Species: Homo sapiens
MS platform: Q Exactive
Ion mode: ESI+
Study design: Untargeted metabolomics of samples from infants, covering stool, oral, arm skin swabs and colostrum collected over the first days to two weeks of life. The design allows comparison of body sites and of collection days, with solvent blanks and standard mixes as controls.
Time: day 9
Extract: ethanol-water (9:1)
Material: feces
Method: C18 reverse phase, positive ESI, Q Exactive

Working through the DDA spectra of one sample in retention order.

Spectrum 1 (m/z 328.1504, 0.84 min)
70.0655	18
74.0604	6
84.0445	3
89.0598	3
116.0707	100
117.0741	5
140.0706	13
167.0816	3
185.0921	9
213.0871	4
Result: C14H22N3O6+; most likely C14H21N3O6 as [M+H]+. No structure assigned. Confidence 0.92.
Possible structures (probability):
- CC(O)C(NC(=O)C1CCC(=O)N1)C(=O)N1CCCC1C(=O)O as [M+H]+ (in silico): 0.16
- Glu-Thr-Pro, CC(O)C(NC(=O)C(N)CCC(=O)O)C(=O)N1CCCC1C(=O)O as [M+H-H2O]+: 0.05
- not listed: 0.79
Assigned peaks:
- 70.0655 = C4H8N+
- 74.0604 = C3H8NO+
- 116.0707 = C5H10NO2+
- 140.0706 = C7H10NO2+
- 185.0921 = C8H13N2O3+
- 213.0871 = C9H13N2O4+

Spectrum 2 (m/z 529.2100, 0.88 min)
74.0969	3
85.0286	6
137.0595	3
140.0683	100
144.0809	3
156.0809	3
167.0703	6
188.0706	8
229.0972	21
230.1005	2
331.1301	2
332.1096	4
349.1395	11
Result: No annotation.

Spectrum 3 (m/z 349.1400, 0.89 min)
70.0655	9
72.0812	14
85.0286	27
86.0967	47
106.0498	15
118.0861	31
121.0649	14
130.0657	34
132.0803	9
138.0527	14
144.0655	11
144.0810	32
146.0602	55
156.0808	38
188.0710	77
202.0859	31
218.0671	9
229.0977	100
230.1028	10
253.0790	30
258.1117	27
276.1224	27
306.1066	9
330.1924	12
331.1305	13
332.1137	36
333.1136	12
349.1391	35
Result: The ion is C17H21N2O6+. Class: Carboxylic acids and derivatives. Confidence 1.00.
Assigned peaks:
- 70.0655 = C4H8N+
- 72.0812 = C4H10N+
- 85.0286 = C4H5O2+
- 86.0967 = C5H12N+
- 106.0498 = C3H8NO3+
- 118.0861 = C5H12NO2+
- 121.0649 = C8H9O+
- 130.0657 = C9H8N+
- 132.0803 = C9H10N+
- 144.0655 = C6H10NO3+
- 144.0810 = C10H10N+
- 146.0602 = C9H8NO+
- 156.0808 = C11H10N+
- 188.0710 = C11H10NO2+
- 202.0859 = C12H12NO2+
- 218.0671 = C8H12NO6+
- 229.0977 = C13H13N2O2+
- 258.1117 = C15H16NO3+ (loss of C2H5NO3)
- 276.1224 = C15H18NO4+ (loss of C2H3NO2)
- 331.1305 = C17H19N2O5+ (loss of H2O)
- 332.1137 = C17H18NO6+ (loss of NH3)
- 349.1391 = C17H21N2O6+ precursor

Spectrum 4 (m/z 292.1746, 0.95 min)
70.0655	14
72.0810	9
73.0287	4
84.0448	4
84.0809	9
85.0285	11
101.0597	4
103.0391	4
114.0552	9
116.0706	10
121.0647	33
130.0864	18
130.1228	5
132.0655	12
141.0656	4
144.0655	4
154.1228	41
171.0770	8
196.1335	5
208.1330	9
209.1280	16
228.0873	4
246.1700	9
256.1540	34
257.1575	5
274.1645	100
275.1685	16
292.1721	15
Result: C13H26NO6+; most likely C13H25NO6 as [M+H]+. No structure assigned. Confidence 0.99.
Possible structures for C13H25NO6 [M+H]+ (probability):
- CCCCCCC(=O)NC(C=O)C(O)C(O)C(O)CO: 0.33
- CCCCCC1(O)OC(CO)C(O)C(O)C1NC(C)=O: 0.04
- CCCCCCC(=O)NC1C(O)OC(CO)C(O)C1O (in silico): 0.03
- not listed: 0.60
Assigned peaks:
- 70.0655 = C4H8N+
- 72.0810 = C4H10N+
- 73.0287 = C3H5O2+
- 84.0448 = C4H6NO+
- 84.0809 = C5H10N+
- 85.0285 = C4H5O2+
- 103.0391 = C4H7O3+
- 114.0552 = C5H8NO2+
- 116.0706 = C5H10NO2+
- 121.0647 = C8H9O+
- 130.0864 = C6H12NO2+
- 130.1228 = C7H16NO+
- 132.0655 = C5H10NO3+
- 144.0655 = C6H10NO3+
- 154.1228 = C9H16NO+
- 196.1335 = C11H18NO2+ (loss of C2H8O4)
- 208.1330 = C12H18NO2+ (loss of CH8O4)
- 246.1700 = C12H24NO4+ (loss of CH2O2)
- 256.1540 = C13H22NO4+ (loss of 2 H2O)
- 274.1645 = C13H24NO5+ (loss of H2O)

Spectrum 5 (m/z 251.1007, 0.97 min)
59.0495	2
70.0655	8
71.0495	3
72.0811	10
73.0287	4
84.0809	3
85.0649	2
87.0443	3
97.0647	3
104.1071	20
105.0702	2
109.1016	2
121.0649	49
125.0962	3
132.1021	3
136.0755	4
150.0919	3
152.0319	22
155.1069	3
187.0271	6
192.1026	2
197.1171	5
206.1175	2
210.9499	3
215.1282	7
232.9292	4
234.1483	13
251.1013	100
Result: The ion is C10H16N2NaO4+. Class: Carboxylic acids and derivatives. Another ion of the same compound would help confirm this. Confidence 0.96.
Assigned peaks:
- 59.0495 = C3H7O+
- 70.0655 = C4H8N+
- 71.0495 = C4H7O+
- 72.0811 = C4H10N+
- 73.0287 = C3H5O2+
- 84.0809 = C5H10N+
- 85.0649 = C5H9O+
- 87.0443 = C4H7O2+
- 97.0647 = C6H9O+
- 104.1071 = C5H14NO+
- 105.0702 = C8H9+
- 109.1016 = C8H13+
- 121.0649 = C8H9O+
- 125.0962 = C8H13O+
- 132.1021 = C6H14NO2+
- 136.0755 = C8H10NO+
- 150.0919 = C9H12NO+
- 152.0319 = C5H7NNaO3+ (loss of C5H9NO)
- 155.1069 = C9H15O2+ (loss of CHN2NaO2)
- 251.1013 = C10H16N2NaO4+ precursor
